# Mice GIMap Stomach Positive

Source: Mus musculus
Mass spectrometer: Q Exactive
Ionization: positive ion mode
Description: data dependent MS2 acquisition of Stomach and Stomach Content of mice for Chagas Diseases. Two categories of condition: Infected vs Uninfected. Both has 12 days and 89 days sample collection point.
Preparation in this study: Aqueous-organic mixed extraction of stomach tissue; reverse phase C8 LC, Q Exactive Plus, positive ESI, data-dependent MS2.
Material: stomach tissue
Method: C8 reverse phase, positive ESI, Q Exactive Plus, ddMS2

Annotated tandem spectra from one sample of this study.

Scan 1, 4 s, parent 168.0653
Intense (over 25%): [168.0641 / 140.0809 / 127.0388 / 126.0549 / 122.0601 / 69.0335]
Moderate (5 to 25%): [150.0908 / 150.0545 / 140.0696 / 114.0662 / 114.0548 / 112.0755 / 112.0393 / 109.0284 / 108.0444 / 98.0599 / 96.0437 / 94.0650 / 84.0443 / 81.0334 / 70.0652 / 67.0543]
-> Ion formula C8H10NO3+; adduct and structure open.
Peaks:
  67.0543 C5H7+
  69.0335 C4H5O+ (C4H5NO2 lost)
  70.0652 C4H8N+ (C4H2O3 lost)
  81.0334 C5H5O+ (C3H5NO2 lost)
  84.0443 C4H6NO+ (C4H4O2 lost)
  94.0650 C6H8N+ (C2H2O3 lost)
  96.0437 C5H6NO+ (C3H4O2 lost)
  98.0599 C5H8NO+ (C3H2O2 lost)
  108.0444 C6H6NO+ (C2H4O2 lost)
  109.0284 C6H5O2+ (C2H5NO lost)
  112.0393 C5H6NO2+ (C3H4O lost)
  112.0755 C6H10NO+ (C2O2 lost)
  114.0548 C5H8NO2+ (C3H2O lost)
  122.0601 C7H8NO+ (CH2O2 lost)
  126.0549 C6H8NO2+ (C2H2O lost)
  127.0388 C6H7O3+ (C2H3N lost)
  140.0696 C7H10NO2+ (CO lost)
  150.0545 C8H8NO2+ (H2O lost)
  168.0641 precursor

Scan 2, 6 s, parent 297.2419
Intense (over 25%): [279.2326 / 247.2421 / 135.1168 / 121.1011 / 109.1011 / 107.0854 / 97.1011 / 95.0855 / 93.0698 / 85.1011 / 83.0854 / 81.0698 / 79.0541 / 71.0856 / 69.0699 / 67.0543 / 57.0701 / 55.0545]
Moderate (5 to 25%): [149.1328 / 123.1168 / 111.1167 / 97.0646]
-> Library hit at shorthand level: FA 18:2;O | C18H32O3 | [M+H]+.
Peaks:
  55.0545 C4H7+
  57.0701 C4H9+
  67.0543 C5H7+
  69.0699 C5H9+
  71.0856 C5H11+
  79.0541 C6H7+
  81.0698 C6H9+
  83.0854 C6H11+
  85.1011 C6H13+
  93.0698 C7H9+
  95.0855 C7H11+
  97.0646 C6H9O+
  97.1011 C7H13+
  107.0854 C8H11+
  109.1011 C8H13+
  111.1167 C8H15+
  121.1011 C9H13+
  123.1168 C9H15+
  135.1168 C10H15+
  149.1328 C11H17+

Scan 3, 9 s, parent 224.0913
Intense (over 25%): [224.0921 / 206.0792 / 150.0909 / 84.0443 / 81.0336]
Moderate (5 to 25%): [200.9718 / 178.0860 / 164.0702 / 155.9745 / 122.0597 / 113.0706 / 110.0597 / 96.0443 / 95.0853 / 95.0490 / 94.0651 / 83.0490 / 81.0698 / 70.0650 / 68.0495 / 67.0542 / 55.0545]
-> Ion formula C11H14NO4+; adduct and structure open.
Peaks:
  55.0545 C4H7+
  67.0542 C5H7+
  68.0495 C4H6N+
  70.0650 C4H8N+
  81.0336 C5H5O+
  81.0698 C6H9+
  83.0490 C5H7O+
  84.0443 C4H6NO+
  94.0651 C6H8N+
  95.0490 C6H7O+
  95.0853 C7H11+
  96.0443 C5H6NO+
  110.0597 C6H8NO+
  122.0597 C7H8NO+
  150.0909 C9H12NO+ (C2H2O3 lost)
  164.0702 C9H10NO2+ (C2H4O2 lost)
  178.0860 C10H12NO2+ (CH2O2 lost)
  224.0921 precursor

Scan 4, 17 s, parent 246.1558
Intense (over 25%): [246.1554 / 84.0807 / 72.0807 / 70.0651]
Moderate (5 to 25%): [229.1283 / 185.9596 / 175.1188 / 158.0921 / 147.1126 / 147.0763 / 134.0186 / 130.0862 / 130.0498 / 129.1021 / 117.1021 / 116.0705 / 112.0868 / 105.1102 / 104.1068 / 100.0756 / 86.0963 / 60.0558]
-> Likely formula C9H19N5O3 ([M+H]+, ion C9H20N5O3+). Likely class: Carboxylic acids and derivatives.
Possible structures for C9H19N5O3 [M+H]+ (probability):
  alanylarginine, CC(N)C(=O)NC(CCCN=C(N)N)C(=O)O, p=22%
  Arginylalanine, CC(NC(=O)C(N)CCCNC(=N)N)C(=O)O, p=13%
  not listed, p=65%
Peaks:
  70.0651 C4H8N+
  72.0807 C4H10N+
  84.0807 C5H10N+
  86.0963 C5H12N+
  100.0756 C5H10NO+
  104.1068 C5H14NO+
  112.0868 C5H10N3+
  116.0705 C5H10NO2+
  117.1021 C5H13N2O+
  129.1021 C6H13N2O+
  130.0498 C5H8NO3+
  130.0862 C6H12NO2+
  147.0763 C5H11N2O3+ (C4H9N3 lost)
  147.1126 C6H15N2O2+ (C3H5N3O lost)
  158.0921 C6H12N3O2+ (C3H8N2O lost)
  175.1188 C6H15N4O2+ (C3H5NO lost)
  229.1283 C9H17N4O3+ (NH3 lost)
  246.1554 precursor

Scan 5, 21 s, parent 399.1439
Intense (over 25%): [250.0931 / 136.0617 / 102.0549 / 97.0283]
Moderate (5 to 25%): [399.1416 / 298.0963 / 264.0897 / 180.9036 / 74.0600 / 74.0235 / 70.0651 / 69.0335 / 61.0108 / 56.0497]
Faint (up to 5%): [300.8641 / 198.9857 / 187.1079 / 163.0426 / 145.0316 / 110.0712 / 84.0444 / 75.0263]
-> Putatively S-adenosyl-L-methionine (C15H23N6O5S, [M]+): C[S+](CCC(N)C(=O)O)CC1OC(n2cnc3c(N)ncnc32)C(O)C1O Stereochemistry is not determined.
Peaks:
  56.0497 C3H6N+
  61.0108 C2H5S+
  69.0335 C4H5O+
  74.0235 C2H4NO2+
  74.0600 C3H8NO+
  84.0444 C4H6NO+
  97.0283 C5H5O2+
  102.0549 C4H8NO2+
  136.0617 C5H6N5+ protonated adenine
  145.0316 C6H9O2S+
  163.0426 C6H11O3S+
  250.0931 C10H12N5O3+
  264.0897 C10H18NO5S+
  298.0963 C11H16N5O3S+
  399.1416 precursor
